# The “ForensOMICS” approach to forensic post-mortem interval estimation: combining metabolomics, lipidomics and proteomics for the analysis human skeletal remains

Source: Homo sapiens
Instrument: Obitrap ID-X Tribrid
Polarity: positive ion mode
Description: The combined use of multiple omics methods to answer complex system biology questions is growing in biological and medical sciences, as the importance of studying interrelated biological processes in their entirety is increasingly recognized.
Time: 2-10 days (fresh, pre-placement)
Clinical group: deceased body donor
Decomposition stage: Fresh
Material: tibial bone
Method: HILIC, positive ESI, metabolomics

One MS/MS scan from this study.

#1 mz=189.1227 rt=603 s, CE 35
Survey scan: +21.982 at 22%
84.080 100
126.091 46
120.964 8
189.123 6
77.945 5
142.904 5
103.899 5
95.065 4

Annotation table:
1 (189.1227): The ion is C8H17N2O3+.
Ranked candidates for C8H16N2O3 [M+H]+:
- N-alpha-acetyllysine, CC(=O)NC(CCCCN)C(=O)O 0.11
- something else 0.89
Peak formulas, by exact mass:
- 84.080: C5H10N+
- 126.091: C7H12NO+ (CH5NO2 lost)
- 189.123: C8H17N2O3+ precursor
